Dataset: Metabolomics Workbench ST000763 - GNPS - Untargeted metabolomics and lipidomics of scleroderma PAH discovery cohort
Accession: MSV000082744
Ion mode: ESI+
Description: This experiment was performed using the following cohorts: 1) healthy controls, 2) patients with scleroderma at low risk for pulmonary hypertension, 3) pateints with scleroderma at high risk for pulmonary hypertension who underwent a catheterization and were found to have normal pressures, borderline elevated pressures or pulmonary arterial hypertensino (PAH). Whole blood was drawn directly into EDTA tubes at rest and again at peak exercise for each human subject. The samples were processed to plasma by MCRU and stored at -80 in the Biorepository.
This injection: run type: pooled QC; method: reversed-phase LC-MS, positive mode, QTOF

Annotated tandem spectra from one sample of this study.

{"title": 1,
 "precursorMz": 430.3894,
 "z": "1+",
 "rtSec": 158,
 "data": [[59.066, 0.02], [83.082, 0.01], [88.117, 0.02], [100.112, 0.12, "C6H14N+"], [111.119, 0.02], [157.122, 0.01], [184.075, 0.03], [279.268, 0.02], [310.217, 0.08], [310.233, 0.01], [311.294, 0.68, "C20H39O2+"], [331.330, 0.04], [367.357, 0.14, "C24H47O2+ (CH5NO2 lost)"], [395.337, 0.02], [395.351, 0.09, "C25H47O3+ (H2O + NH3 lost)"], [430.391, 1.00, "C25H52NO4+ precursor"]]}
-> Composition C25H52NO4+; not identified further. Confidence 0.98.
Structure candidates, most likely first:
  2-[2-[2-(methylamino)ethoxy]ethoxy]ethyl octadecanoate, CCCCCCCCCCCCCCCCCC(=O)OCCOCCOCCNC as [M+H]+, p=7%
  bis(2-hydroxyethyl)-methyl-(2-octadecanoyloxyethyl)azanium, CCCCCCCCCCCCCCCCCC(=O)OCC[N+](C)(CCO)CCO as [M]+, p=4%
  none of these, p=89%

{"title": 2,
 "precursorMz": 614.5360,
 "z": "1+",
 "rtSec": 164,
 "data": [[149.133, 0.03], [155.109, 0.02], [157.123, 0.02], [161.133, 0.03], [163.147, 0.02], [165.128, 0.02], [175.146, 0.03], [179.144, 0.03], [179.178, 0.02], [189.164, 0.03], [193.161, 0.02], [207.175, 0.02], [211.168, 0.02], [221.227, 0.02], [245.227, 0.15, "C18H29+"], [263.237, 0.29, "C18H31O+"], [281.248, 1.00, "C18H33O2+"], [299.258, 0.28, "C18H35O3+"], [317.270, 0.79, "C18H37O4+"], [429.234, 0.03], [543.474, 0.03], [561.491, 0.16, "C36H65O4+ (2 H2O + NH3 lost)"], [579.497, 0.31, "C36H67O5+ (H2O + NH3 lost)"], [597.510, 0.32, "C36H69O6+ (NH3 lost)"], [614.533, 0.38, "C36H72NO6+ precursor"]]}
-> Likely formula C36H68O6 ([M+NH4]+, ion C36H72NO6+). Confidence 0.91.

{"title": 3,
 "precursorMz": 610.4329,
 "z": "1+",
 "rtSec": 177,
 "data": [[141.019, 0.01], [151.075, 0.28, "C9H11O2+"], [175.077, 0.03, "C11H11O2+"], [217.083, 0.01], [417.374, 0.68, "C28H49O2+"], [441.372, 0.04, "C30H49O2+"], [482.374, 0.11, "C32H50O3+•"], [513.389, 0.02], [557.384, 0.22, "C34H53O6+ (2 H2O + NH3 lost)"], [575.452, 0.01], [593.403, 0.05, "C34H57O8+ (NH3 lost)"], [593.484, 0.02], [610.429, 1.00, "C34H60NO8+ precursor"]]}
-> Likely formula C34H56O8 ([M+NH4]+, ion C34H60NO8+). Class: Prenol lipids. Confidence 1.00.
Structure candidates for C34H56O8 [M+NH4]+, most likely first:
  Cc1c(OC2OC(C(=O)O)C(O)C(O)C2O)cc2c(c1C)OC(C)(CCCC(C)CCCC(C)CCCC(C)C)CC2 (in silico), p=19%
  none of these, p=81%

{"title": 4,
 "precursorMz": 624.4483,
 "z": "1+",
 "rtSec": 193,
 "data": [[165.091, 0.36, "C10H13O2+"], [431.389, 1.00, "C29H51O2+"], [607.415, 0.11], [624.444, 0.70, "C35H62NO8+ precursor"]]}
-> Likely formula C35H58O8 ([M+NH4]+, ion C35H62NO8+). Confidence 1.00.
Structure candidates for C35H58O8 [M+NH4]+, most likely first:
  Cc1c(C)c2c(c(C)c1OC1OC(C(=O)O)C(O)C(O)C1O)CCC(C)(CCCC(C)CCCC(C)CCCC(C)C)O2 (in silico), p=23%
  none of these, p=77%

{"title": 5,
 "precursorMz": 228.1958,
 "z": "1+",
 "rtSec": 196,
 "data": [[55.057, 0.08], [67.057, 0.18], [69.075, 0.04], [77.039, 0.03, "C6H5+"], [79.054, 0.07, "C6H7+"], [81.070, 0.13, "C6H9+"], [83.087, 0.08, "C6H11+"], [85.038, 0.03], [91.054, 0.03, "C7H7+"], [93.069, 0.05, "C7H9+"], [95.086, 0.25, "C7H11+"], [97.103, 0.05], [109.102, 0.12, "C8H13+"], [111.117, 0.03, "C8H15+"], [119.088, 0.04], [123.119, 0.02], [127.090, 0.07], [129.101, 0.03], [133.102, 0.07, "C10H13+ (C3H13NO2 lost)"], [147.118, 0.04, "C11H15+ (C2H11NO2 lost)"], [149.059, 0.03], [151.152, 0.04], [165.168, 0.02], [175.148, 0.36, "C13H19+ (2 H2O + NH3 lost)"], [193.157, 0.28], [210.187, 0.02], [211.169, 0.19, "C13H23O2+ (NH3 lost)"], [228.196, 1.00, "C13H26NO2+ precursor"]]}
-> Composition C13H26NO2+; not identified further. Confidence 1.00.
